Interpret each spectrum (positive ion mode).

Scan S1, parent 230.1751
50-100%: [72.0811 [C4H10N+ loss of C8H14O3]]
10-50%: [174.1125 [C8H16NO3+ loss of C4H8]	230.1749 [precursor]]
0-10%: [86.0966 [C5H12N+ loss of C7H12O3]	132.1024 [C6H14NO2+ loss of C6H10O]]
Interpretation: Ion C12H24NO3+, likely [M+H]+ of C12H23NO3; structure open. Class: Carboxylic acids and derivatives. Confidence 0.91. RT = 1.0 min

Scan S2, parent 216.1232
50-100%: [156.1020 [C8H14NO2+ loss of C2H4O2]]
10-50%: [72.0811 [C4H10N+ loss of C6H8O4]	80.9480	84.0445 [C4H6NO+ loss of C6H12O3]	100.0758 [C5H10NO+ loss of C5H8O3]	137.0601 [C8H9O2+ loss of C2H9NO2]	152.1073 [C9H14NO+ loss of CH2O2 + H2O]	158.0813 [C7H12NO3+ loss of C3H6O]	174.1128 [C8H16NO3+ loss of C2H2O]]
0-10%: [216.1232 [precursor]]
Interpretation: Ion C10H18NO4+, likely [M+H]+ of C10H17NO4; structure open. Confidence 0.84. RT = 1.1 min

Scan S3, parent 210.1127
50-100%: [96.0444 [C5H6NO+ loss of C6H10O2]	210.1128 [precursor]]
10-50%: [70.0654 [C4H8N+ loss of C7H8O3]	87.0442 [C4H7O2+ loss of C7H9NO]	151.0393 [C8H7O3+ loss of C3H9N]]
0-10%: [89.0599	91.8873	91.8898	97.0480	194.0821 [C10H12NO3+ loss of CH4]]
Interpretation: Ion C11H16NO3+, likely [M+H]+ of C11H15NO3; structure open. Confidence 0.91. RT = 1.3 min

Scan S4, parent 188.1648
50-100%: [188.1649 [precursor]]
10-50%: [55.0548 [C4H7+ loss of C6H15NO2]	88.1121 [C5H14N+ loss of C5H8O2]	100.0758 [C5H10NO+ loss of C5H12O]	101.0598 [C5H9O2+ loss of C5H13N]	111.0805 [C7H11O+ loss of C3H11NO]	125.0964 [C8H13O+ loss of C2H9NO]]
0-10%: [113.9640	121.9663	170.1541 [C10H20NO+ loss of H2O]]
Interpretation: Ion C10H22NO2+, likely [M+H]+ of C10H21NO2; structure open. Confidence 0.93. RT = 1.4 min

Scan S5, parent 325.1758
50-100%: [325.1758 [precursor]]
10-50%: [98.0838	157.0973 [C7H13N2O2+ loss of C9H12O3]	201.1239 [C9H17N2O3+ loss of C7H8O2]	247.1186]
0-10%: [70.0654 [C4H8N+]	124.0997	183.1134 [C9H15N2O2+ loss of C7H10O3]	226.1179	307.1657 [C16H23N2O4+ loss of H2O]]
Interpretation: Ion C16H25N2O5+, likely [M+H]+ of C16H24N2O5; structure open. Confidence 0.79. RT = 1.6 min.
Candidates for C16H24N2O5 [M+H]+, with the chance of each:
- COc1ccccc1OCC(O)CN1CCN(CC(=O)O)CC1, p=0.45
- none of these, p=0.55

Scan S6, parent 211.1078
50-100%: [150.0915 [C9H12NO+ loss of CH3NO2]]
10-50%: [151.0948	168.1020 [C9H14NO2+ loss of HNCO]	176.0708 [C10H10NO2+ loss of H2O + NH3]	193.0980 [C10H13N2O2+ loss of H2O]	194.0816 [C10H12NO3+ loss of NH3]	211.1082 [precursor]]
0-10%: [101.0598 [C5H9O2+ loss of C5H6N2O]	106.0653 [C7H8N+ loss of C3H7NO3]	194.1294]
Interpretation: Ion C10H15N2O3+, likely [M+H]+ of C10H14N2O3; structure open. Confidence 0.98. RT = 2.1 min.
Candidates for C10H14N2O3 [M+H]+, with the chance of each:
- NC(=O)c1ccn(CCCCC(=O)O)c1 (in silico), p=0.10
- none of these, p=0.90

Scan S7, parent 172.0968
50-100%: [100.1121 [C6H14N+ loss of C2O3]	126.0916 [C7H12NO+ loss of CH2O2]]
10-50%: [83.0856 [C6H11+ loss of C2H3NO3]	113.1073	130.9667	142.1468	148.9772	150.0144	156.1020	172.0969 [precursor]]
Interpretation: The ion is C8H14NO3+. Confidence 0.98. RT = 2.1 min

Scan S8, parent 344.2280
50-100%: [89.0597 [C4H9O2+ (piece *CCOCCO)]	133.0862 [C6H13O3+ (piece *CCOCCOCCO)]]
10-50%: [177.1123 [C8H17O4+ (piece *CCOCCOCCOCCO)]	270.0795	327.2013 [C14H31O8+ loss of NH3]]
0-10%: [90.0630	134.0896	283.1755 [C12H27O7+ (piece *OCCOCCOCCOCCOCCOCCO)]	328.2044]
Interpretation: Best structure, with high confidence: heptaethylene glycol, OCCOCCOCCOCCOCCOCCOCCO (C14H30O8, [M+NH4]+). Class: Organooxygen compounds. Confidence 0.95. RT = 2.2 min.
Candidates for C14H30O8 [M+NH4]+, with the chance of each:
- heptaethylene glycol, OCCOCCOCCOCCOCCOCCOCCO, p=0.95
- none of these, p=0.05

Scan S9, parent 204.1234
50-100%: [109.0650 [C7H9O+ loss of C2H9NO3]	126.0916 [C7H12NO+ loss of C2H6O3]	169.0860 [C9H13O3+ loss of H2O + NH3]]
10-50%: [55.0547 [C4H7+ loss of C5H11NO4]	90.9767	123.0806 [C8H11O+ loss of CH7NO3]	128.9509	146.0601	154.0866 [C8H12NO2+ loss of CH6O2]	186.1130 [C9H16NO3+ loss of H2O]]
Interpretation: The ion is C9H18NO4+. Confidence 0.94. RT = 2.3 min

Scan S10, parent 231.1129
50-100%: [158.0965 [C11H12N+ loss of C2H3NO2]]
10-50%: [130.0655 [C9H8N+ indolylmethyl (quinolinium)]	146.0604 [C9H8NO+ loss of C4H7NO]	159.0997	168.0809 [C12H10N+ loss of CH5NO2]	188.0709 [C11H10NO2+ loss of C2H5N]	214.0865 [C13H12NO2+ loss of NH3]	231.1127 [precursor]]
0-10%: [74.0239 [C2H4NO2+ loss of C11H11N]	144.0810 [C10H10N+ loss of C3H5NO2]]
Interpretation: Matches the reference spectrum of Tetrahydroharman-3-carboxylic acid. Formula C13H14N2O2, ion [M+H]+, structure c12ccccc1[nH]c1c2CC(C(=O)O)NC1C. Belongs to Alkaloids and derivatives / Harmala alkaloids. RT = 2.3 min

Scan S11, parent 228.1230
50-100%: [164.0706 [C9H10NO2+ loss of C2H8O2]	182.0815 [C9H12NO3+ loss of C2H6O]]
10-50%: [122.0602 [C7H8NO+ loss of C4H10O3]	136.0760 [C8H10NO+ loss of C3H8O3]	137.0601 [C8H9O2+ loss of C3H9NO2]	165.0547 [C9H9O3+ loss of C2H9NO]	210.1128 [C11H16NO3+ loss of H2O]	228.1230 [precursor]]
0-10%: [167.1068 [C10H15O2+ loss of CH3NO2]	183.0849]
Interpretation: Ion C11H18NO4+, likely [M+H]+ of C11H17NO4; structure open. Confidence 0.95. RT = 2.3 min

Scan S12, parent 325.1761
50-100%: [130.0866 [C6H12NO2+ loss of C10H13NO3]	325.1756 [precursor]]
10-50%: [84.0808 [C5H10N+]	101.0598 [C5H9O2+]	112.0758 [C6H10NO+]	140.0709 [C7H10NO2+ loss of C9H15NO3]	171.0764 [C7H11N2O3+ loss of C9H14O2]	263.1025 [C13H15N2O4+ loss of C3H10O]	281.1131 [C13H17N2O5+ loss of C3H8]	307.1654 [C16H23N2O4+ loss of H2O]]
Interpretation: The ion is C16H25N2O5+. Confidence 0.93. RT = 2.4 min

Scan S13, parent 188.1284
50-100%: [138.0917 [C8H12NO+ loss of CH6O2]	170.1176 [C9H16NO2+ loss of H2O]]
10-50%: [110.0966 [C7H12N+ loss of C2H6O3]	140.1073 [C8H14NO+ loss of CH4O2]	156.1019 [C8H14NO2+ loss of CH4O]]
0-10%: [95.0856 [C7H11+ loss of C2H7NO3]	110.0602 [C6H8NO+ loss of C3H10O2]	111.0805 [C7H11O+ loss of C2H7NO2]	125.0962 [C8H13O+ loss of CH5NO2]	139.0950]
Interpretation: Ion C9H18NO3+, likely [M+H]+ of C9H17NO3; structure open. Confidence 0.99. RT = 2.5 min

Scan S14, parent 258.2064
50-100%: [258.2064 [precursor]]
10-50%: [240.1958 [C14H26NO2+ loss of H2O]]
0-10%: [70.0654 [C4H8N+ loss of C10H20O3]	95.0854 [C7H11+ loss of C7H17NO3]	222.1848 [C14H24NO+ loss of 2 H2O]	241.1994]
Interpretation: Ion C14H28NO3+, likely [M+H]+ of C14H27NO3; structure open. Confidence 0.94. RT = 2.5 min.
Candidates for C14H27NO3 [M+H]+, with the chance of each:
- CC1NC(CCCCCCCC(=O)O)CCC1O, p=0.21
- none of these, p=0.79

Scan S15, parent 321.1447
50-100%: [136.0761 [C8H10NO+ loss of C8H11NO4]	150.0551 [C8H8NO2+ loss of C8H13NO3]]
10-50%: [122.0603 [C7H8NO+ loss of C9H13NO4]	164.0706 [C9H10NO2+ loss of C7H11NO3]	168.0656 [C8H10NO3+ loss of C8H11NO2]	182.0816 [C9H12NO3+ loss of C7H9NO2]]
0-10%: [123.0638	137.0795	151.0584	243.1129 [C14H15N2O2+ loss of C2H6O3]]
Interpretation: Ion formula probably C16H21N2O5+. This ion alone may not settle the call. Confidence 0.54. RT = 2.6 min

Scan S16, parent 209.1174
50-100%: [121.1014 [C9H13+ loss of C3H4O3]]
10-50%: [119.0858 [C9H11+ loss of C3H6O3]	131.0859 [C10H11+ loss of C2H6O3]	133.1015 [C10H13+ loss of C2H4O3]	135.1172 [C10H15+ loss of C2H2O3]	149.0963 [C10H13O+ loss of C2H4O2]	151.1118 [C10H15O+ loss of C2H2O2]	163.1117 [C11H15O+ loss of CH2O2]	191.1069 [C12H15O2+ loss of H2O]	193.1230]
Interpretation: The ion is C12H17O3+. Confidence 1.00. RT = 2.6 min

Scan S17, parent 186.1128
50-100%: [126.0916 [C7H12NO+ loss of C2H4O2]]
10-50%: [83.0857 [C6H11+ loss of C3H5NO3]	186.1129 [precursor]]
0-10%: [55.0548 [C4H7+ loss of C5H9NO3]	109.0649 [C7H9O+ loss of C2H7NO2]	127.0949	138.0917 [C8H12NO+ loss of CH4O2]	170.1178]
Interpretation: The ion is C9H16NO3+. Confidence 0.99. RT = 2.6 min

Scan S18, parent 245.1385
50-100%: [121.1014 [C9H13+ loss of C3H8O5]]
10-50%: [163.1117 [C11H15O+ loss of CH6O4]	181.1224 [C11H17O2+ loss of CH2O2 + H2O]	191.1069 [C12H15O2+ loss of 3 H2O]	227.1279 [C12H19O4+ loss of H2O]]
0-10%: [119.0859 [C9H11+ loss of C3H10O5]	122.1048	124.0872	149.0963 [C10H13O+ loss of C2H8O4]	209.1177 [C12H17O3+ loss of 2 H2O]]
Interpretation: Ion C12H21O5+, likely [M+H]+ of C12H20O5; structure open. Confidence 0.99. RT = 2.6 min

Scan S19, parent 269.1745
50-100%: [269.1742 [precursor]]
10-50%: [179.1069 [C11H15O2+ loss of C4H10O2]	197.1179 [C11H17O3+ loss of C4H8O]	233.1539 [C15H21O2+ loss of 2 H2O]	247.0263	251.1640 [C15H23O3+ loss of H2O]]
0-10%: [81.0700 [C6H9+ loss of C9H16O4]	95.0855 [C7H11+ loss of C8H14O4]	109.1014 [C8H13+ loss of C7H12O4]	193.1231 [C12H17O2+ loss of C3H8O2]]
Interpretation: The ion is C15H25O4+. Confidence 0.99. RT = 2.6 min.
Candidates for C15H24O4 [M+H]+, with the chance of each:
- CC1CCC2C(C)COC3OC4(C)CCC1C32OO4, p=0.05
- CC1CCC2C(C)(C)OC3OC4(C)CCC1C32OO4, p=0.04
- Deoxydihydro-artemisinin, CC1CCC2C(C)C(O)OC3OC4(C)CCC1C32O4, p=0.03
- none of these, p=0.88

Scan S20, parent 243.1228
50-100%: [119.0858 [C9H11+ loss of C3H8O5]	165.0911 [C10H13O2+ loss of C2H6O3]	179.1069 [C11H15O2+ loss of CH2O2 + H2O]]
10-50%: [121.1013 [C9H13+ loss of C3H6O5]	133.1015 [C10H13+ loss of C2H6O5]	137.0964 [C9H13O+ loss of C3H6O4]	161.0961 [C11H13O+ loss of CH6O4]	180.1102	189.0913 [C12H13O2+ loss of 3 H2O]	207.1018 [C12H15O3+ loss of 2 H2O]]
Interpretation: The ion is C12H19O5+. Confidence 1.00. RT = 2.6 min

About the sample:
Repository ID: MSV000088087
